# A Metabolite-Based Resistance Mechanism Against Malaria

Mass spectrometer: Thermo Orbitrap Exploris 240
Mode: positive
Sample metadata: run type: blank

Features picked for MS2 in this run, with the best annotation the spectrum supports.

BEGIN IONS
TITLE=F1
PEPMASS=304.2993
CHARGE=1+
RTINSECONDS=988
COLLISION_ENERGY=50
91.0541 100 C7H7+
304.2993 73 precursor
58.0650 37 C3H8N+
212.2372 23 C14H30N+ (loss of C7H8)
60.0264 5
174.1444 4
174.1635 4
END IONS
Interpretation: Composition C21H38N+; not identified further. Class: Benzene and substituted derivatives.

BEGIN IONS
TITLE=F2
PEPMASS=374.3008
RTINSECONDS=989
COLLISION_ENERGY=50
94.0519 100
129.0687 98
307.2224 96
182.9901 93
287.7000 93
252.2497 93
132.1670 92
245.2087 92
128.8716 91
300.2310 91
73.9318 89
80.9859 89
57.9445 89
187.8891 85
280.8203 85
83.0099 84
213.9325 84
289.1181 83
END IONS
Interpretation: No confident match or formula.

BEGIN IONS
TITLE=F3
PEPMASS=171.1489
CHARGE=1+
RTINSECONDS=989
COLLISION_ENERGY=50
72.0444 100 C3H6NO+ (loss of C6H13N)
46.0651 100 C2H8N+
89.0708 53 C3H9N2O+ (loss of C6H10)
171.1489 43 precursor
83.0858 37 C6H11+ (loss of C3H8N2O)
55.0543 36 C4H7+
57.0697 25 C4H9+
158.9793 21
END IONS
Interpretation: C9H18N2O, seen as [M+H]+; assigned to 3-Cyclohexyl-1,1-dimethylurea, CN(C)C(=O)NC1CCCCC1. Class: Organic carbonic acids and derivatives.
Candidates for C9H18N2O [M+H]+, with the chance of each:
  0.92 3-Cyclohexyl-1,1-dimethylurea, CN(C)C(=O)NC1CCCCC1
  0.08 something else

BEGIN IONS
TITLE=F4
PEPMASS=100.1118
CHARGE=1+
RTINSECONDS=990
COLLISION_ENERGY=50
100.1119 100 precursor
83.0856 10 C6H11+ (loss of NH3)
55.0541 10 C4H7+ (loss of C2H7N)
76.0908 5
END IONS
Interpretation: Composition C6H14N+; not identified further.

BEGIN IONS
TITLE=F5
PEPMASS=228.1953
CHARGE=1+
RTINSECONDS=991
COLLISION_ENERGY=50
95.0854 100 C7H11+
55.0544 100 C4H7+
67.0539 88 C5H7+
80.9764 84
223.8279 82
68.0764 78
END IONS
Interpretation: Composition C13H26NO2+; not identified further.

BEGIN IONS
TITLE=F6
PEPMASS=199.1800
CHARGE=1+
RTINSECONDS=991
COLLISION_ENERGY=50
74.0962 100 C4H12N+
172.9028 20
100.0759 20 C5H10NO+ (loss of C6H13N)
72.0442 17 C3H6NO+
END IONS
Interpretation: C11H23N2O+; most likely C11H22N2O as [M+H]+. No structure assigned. Class: Organic carbonic acids and derivatives.
Candidates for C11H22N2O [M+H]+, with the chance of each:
  0.20 3-cyclohexyl-1,1-diethylurea, CCN(CC)C(=O)NC1CCCCC1
  0.80 something else

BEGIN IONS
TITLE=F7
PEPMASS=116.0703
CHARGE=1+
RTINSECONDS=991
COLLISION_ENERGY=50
70.0651 100 C4H8N+ pyrrolinium (proline/pyrrolidine immonium)
116.0711 42 precursor
72.0809 41 C4H10N+ (loss of CO2)
98.0965 22
END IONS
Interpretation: C5H9NO2, seen as [M+H]+; assigned to Proline, O=C(O)C1CCCN1. Class: Carboxylic acids and derivatives.
Candidates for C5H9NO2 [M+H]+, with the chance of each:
  0.95 Proline, O=C(O)C1CCCN1
  0.05 something else

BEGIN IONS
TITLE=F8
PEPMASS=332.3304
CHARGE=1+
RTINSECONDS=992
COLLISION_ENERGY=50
91.0541 100 C7H7+
332.3310 65 precursor
58.0651 46 C3H8N+
240.2683 23 C16H34N+ (loss of C7H8)
152.0629 2
263.9489 2
END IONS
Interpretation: Composition C23H42N+; not identified further. Class: Benzene and substituted derivatives.

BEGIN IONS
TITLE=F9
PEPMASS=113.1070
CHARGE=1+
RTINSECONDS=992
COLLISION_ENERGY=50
113.1072 100 precursor
70.0650 18 C4H8N+ (loss of C2H5N)
96.0809 16 C6H10N+ (loss of NH3)
44.0495 6 C2H6N+ (loss of C4H7N)
END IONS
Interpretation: Composition C6H13N2+; not identified further.
Candidates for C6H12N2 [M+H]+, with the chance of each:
  0.06 2,4,5-trimethyl-2,3-dihydro-1H-imidazole, CC1=C(C)NC(C)N1
  0.06 5,6-dimethyl-1,2,3,6-tetrahydropyrazine, CC1=NCCNC1C
  0.06 1,2,3,6,7,8-hexahydro-1,4-diazocine, C1=NCCNCCC1
  0.03 1-[(2R)-pyrrolidin-2-yl]ethanimine, CC(=N)C1CCCN1
  0.79 something else

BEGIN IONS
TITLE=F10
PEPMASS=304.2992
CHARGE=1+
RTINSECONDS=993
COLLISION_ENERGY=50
91.0540 100 C7H7+
304.2996 71 precursor
58.0651 36 C3H8N+
212.2372 28 C14H30N+ (loss of C7H8)
80.0224 5
END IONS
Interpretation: [M]+ of C21H38N: Benzododecinium, CCCCCCCCCCCC[N+](C)(C)Cc1ccccc1, or an isomer much like it. Class: Benzene and substituted derivatives.
Candidates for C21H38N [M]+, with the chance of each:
  0.97 Benzododecinium, CCCCCCCCCCCC[N+](C)(C)Cc1ccccc1
  0.03 something else

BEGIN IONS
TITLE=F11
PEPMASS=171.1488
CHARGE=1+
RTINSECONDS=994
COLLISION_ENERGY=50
72.0444 100 C3H6NO+ (loss of C6H13N)
46.0652 81 C2H8N+
171.1495 60 precursor
89.0708 39 C3H9N2O+ (loss of C6H10)
83.0856 39 C6H11+ (loss of C3H8N2O)
55.0542 35 C4H7+
END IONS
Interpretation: C9H18N2O, seen as [M+H]+; assigned to 3-Cyclohexyl-1,1-dimethylurea, CN(C)C(=O)NC1CCCCC1. Class: Organic carbonic acids and derivatives.
Candidates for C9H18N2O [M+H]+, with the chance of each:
  0.92 3-Cyclohexyl-1,1-dimethylurea, CN(C)C(=O)NC1CCCCC1
  0.08 something else

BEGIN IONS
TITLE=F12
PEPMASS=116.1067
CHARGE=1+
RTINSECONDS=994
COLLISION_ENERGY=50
70.0651 100 C4H8N+ (loss of C2H6O)
72.0808 25 C4H10N+ (loss of C2H4O)
98.0960 17 C6H12N+ (loss of H2O)
61.9089 14
98.9887 12
END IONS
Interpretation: Composition C6H14NO+; not identified further.

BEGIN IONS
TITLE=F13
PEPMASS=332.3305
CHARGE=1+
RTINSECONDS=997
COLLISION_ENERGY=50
91.0541 100 C7H7+
332.3307 67 precursor
58.0651 36 C3H8N+
240.2687 26 C16H34N+ (loss of C7H8)
253.1319 2
97.8548 2
149.0233 2
126.0825 2
END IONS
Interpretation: Composition C23H42N+; not identified further. Class: Benzene and substituted derivatives.

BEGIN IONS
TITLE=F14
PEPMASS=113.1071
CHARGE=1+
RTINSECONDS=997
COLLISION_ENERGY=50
113.1073 100 precursor
70.0652 23 C4H8N+ (loss of C2H5N)
96.0807 19 C6H10N+ (loss of NH3)
44.0494 7 C2H6N+ (loss of C4H7N)
90.8633 4
END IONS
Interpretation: Composition C6H13N2+; not identified further.
Candidates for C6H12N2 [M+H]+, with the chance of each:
  0.06 2,4,5-trimethyl-2,3-dihydro-1H-imidazole, CC1=C(C)NC(C)N1
  0.06 5,6-dimethyl-1,2,3,6-tetrahydropyrazine, CC1=NCCNC1C
  0.06 1,2,3,6,7,8-hexahydro-1,4-diazocine, C1=NCCNCCC1
  0.03 1-[(2R)-pyrrolidin-2-yl]ethanimine, CC(=N)C1CCCN1
  0.79 something else

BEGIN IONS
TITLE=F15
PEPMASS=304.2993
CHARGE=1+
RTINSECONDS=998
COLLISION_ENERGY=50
91.0541 100 C7H7+
304.3000 70 precursor
58.0651 38 C3H8N+
212.2374 16 C14H30N+ (loss of C7H8)
86.9202 4
END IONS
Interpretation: [M]+ of C21H38N: Benzododecinium, CCCCCCCCCCCC[N+](C)(C)Cc1ccccc1, or an isomer much like it. Class: Benzene and substituted derivatives.
Candidates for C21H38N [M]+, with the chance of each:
  0.97 Benzododecinium, CCCCCCCCCCCC[N+](C)(C)Cc1ccccc1
  0.03 something else

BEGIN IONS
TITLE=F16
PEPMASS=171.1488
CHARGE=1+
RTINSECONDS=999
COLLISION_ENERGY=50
46.0650 100 C2H8N+
72.0446 79 C3H6NO+ (loss of C6H13N)
89.0711 52 C3H9N2O+ (loss of C6H10)
171.1497 41 precursor
55.0541 27 C4H7+
93.0096 18
END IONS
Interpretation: C9H19N2O+; most likely C9H18N2O as [M+H]+. No structure assigned. Class: Organic carbonic acids and derivatives.
Candidates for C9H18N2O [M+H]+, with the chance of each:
  0.31 3-Cyclohexyl-1,1-dimethylurea, CN(C)C(=O)NC1CCCCC1
  0.69 something else

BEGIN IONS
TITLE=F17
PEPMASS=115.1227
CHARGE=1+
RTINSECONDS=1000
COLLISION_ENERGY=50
72.0807 100 C4H10N+ (loss of C2H5N)
55.0544 25 C4H7+ (loss of C2H8N2)
115.1230 10 precursor
86.1212 8
END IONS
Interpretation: Composition C6H15N2+; not identified further.

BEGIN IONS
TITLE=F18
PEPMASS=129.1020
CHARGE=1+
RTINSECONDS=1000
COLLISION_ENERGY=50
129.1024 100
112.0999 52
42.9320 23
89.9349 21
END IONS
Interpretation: Composition C6H13N2O+; not identified further.

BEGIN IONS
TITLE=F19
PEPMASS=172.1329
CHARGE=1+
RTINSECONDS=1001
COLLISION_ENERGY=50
67.0542 100 C5H7+
50.9428 68
109.1014 62 C8H13+ (loss of CH5NO2)
53.9510 47
END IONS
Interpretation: Composition C9H18NO2+; not identified further.

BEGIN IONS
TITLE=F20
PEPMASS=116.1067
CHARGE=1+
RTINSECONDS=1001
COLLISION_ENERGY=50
70.0651 100 C4H8N+ (loss of C2H6O)
72.0809 32 C4H10N+ (loss of C2H4O)
73.0845 12
70.0244 12
END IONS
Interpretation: Composition C6H14NO+; not identified further.

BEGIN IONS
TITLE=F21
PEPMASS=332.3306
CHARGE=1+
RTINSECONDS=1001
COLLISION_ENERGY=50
91.0541 100 C7H7+
332.3306 50 precursor
58.0650 37 C3H8N+
240.2685 19 C16H34N+ (loss of C7H8)
END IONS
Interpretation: [M]+ of C23H42N: Benzyl-dimethyl-tetradecylammonium, CCCCCCCCCCCCCC[N+](C)(C)Cc1ccccc1, or an isomer much like it.
Candidates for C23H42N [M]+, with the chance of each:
  0.96 Benzyl-dimethyl-tetradecylammonium, CCCCCCCCCCCCCC[N+](C)(C)Cc1ccccc1
  0.04 something else

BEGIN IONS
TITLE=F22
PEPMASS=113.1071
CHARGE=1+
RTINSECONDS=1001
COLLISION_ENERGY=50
113.1072 100 precursor
96.0807 21 C6H10N+ (loss of NH3)
70.0650 20 C4H8N+ (loss of C2H5N)
44.0494 8 C2H6N+ (loss of C4H7N)
END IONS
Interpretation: Composition C6H13N2+; not identified further.
Candidates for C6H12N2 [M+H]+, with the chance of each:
  0.06 2,4,5-trimethyl-2,3-dihydro-1H-imidazole, CC1=C(C)NC(C)N1
  0.06 5,6-dimethyl-1,2,3,6-tetrahydropyrazine, CC1=NCCNC1C
  0.06 1,2,3,6,7,8-hexahydro-1,4-diazocine, C1=NCCNCCC1
  0.03 1-[(2R)-pyrrolidin-2-yl]ethanimine, CC(=N)C1CCCN1
  0.79 something else

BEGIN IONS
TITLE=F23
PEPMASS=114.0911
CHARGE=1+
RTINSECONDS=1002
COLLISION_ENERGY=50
44.0493 100 C2H6N+ (loss of C4H6O)
114.0913 20 precursor
72.0810 17 C4H10N+ (loss of C2H2O)
END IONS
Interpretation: Composition C6H12NO+; not identified further.

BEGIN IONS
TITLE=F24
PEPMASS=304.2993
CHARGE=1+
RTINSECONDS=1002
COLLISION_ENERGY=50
91.0542 100 C7H7+
304.2997 69 precursor
58.0651 34 C3H8N+
212.2374 24 C14H30N+ (loss of C7H8)
86.0788 4
116.8577 3
89.0356 3
END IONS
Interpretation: Composition C21H38N+; not identified further. Class: Benzene and substituted derivatives.

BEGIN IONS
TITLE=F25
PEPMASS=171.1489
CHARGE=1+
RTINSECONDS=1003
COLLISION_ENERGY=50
72.0445 100 C3H6NO+ (loss of C6H13N)
46.0651 61 C2H8N+
89.0711 57 C3H9N2O+ (loss of C6H10)
171.1492 52 precursor
55.0543 30 C4H7+
END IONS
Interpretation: C9H18N2O, seen as [M+H]+; assigned to 3-Cyclohexyl-1,1-dimethylurea, CN(C)C(=O)NC1CCCCC1.
Candidates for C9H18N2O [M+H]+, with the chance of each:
  0.92 3-Cyclohexyl-1,1-dimethylurea, CN(C)C(=O)NC1CCCCC1
  0.08 something else

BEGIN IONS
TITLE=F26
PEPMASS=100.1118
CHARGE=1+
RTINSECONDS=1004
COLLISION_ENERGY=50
100.1119 100 precursor
55.0543 15 C4H7+ (loss of C2H7N)
83.0854 11 C6H11+ (loss of NH3)
95.9441 7
75.0748 6
END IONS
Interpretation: Composition C6H14N+; not identified further.

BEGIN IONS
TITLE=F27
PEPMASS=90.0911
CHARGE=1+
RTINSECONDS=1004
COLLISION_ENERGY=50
44.0494 100 C2H6N+ (loss of C2H6O)
72.0807 47 C4H10N+ (loss of H2O)
90.0913 35 precursor
END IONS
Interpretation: C4H12NO+; most likely C4H11NO as [M+H]+. No structure assigned. Class: Organonitrogen compounds.
Candidates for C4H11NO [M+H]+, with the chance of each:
  0.27 2-(ethylamino)ethanol, CCNCCO
  0.25 Dimethylethanolamine, CN(C)CCO
  0.05 3-(methylamino)propan-1-ol, CNCCCO
  0.43 something else

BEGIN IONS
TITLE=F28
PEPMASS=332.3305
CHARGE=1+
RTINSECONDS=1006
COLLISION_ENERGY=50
91.0541 100 C7H7+
332.3309 56 precursor
58.0651 37 C3H8N+
240.2679 21 C16H34N+ (loss of C7H8)
57.0703 3
215.0111 2
END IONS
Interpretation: Composition C23H42N+; not identified further.

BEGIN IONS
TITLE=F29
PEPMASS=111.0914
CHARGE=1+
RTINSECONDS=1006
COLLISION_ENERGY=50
111.0916 100 precursor
70.0650 19 C4H8N+ (loss of C2H3N)
42.0335 2 C2H4N+ (loss of C4H7N)
41.0701 2
END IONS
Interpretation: Composition C6H11N2+; not identified further.
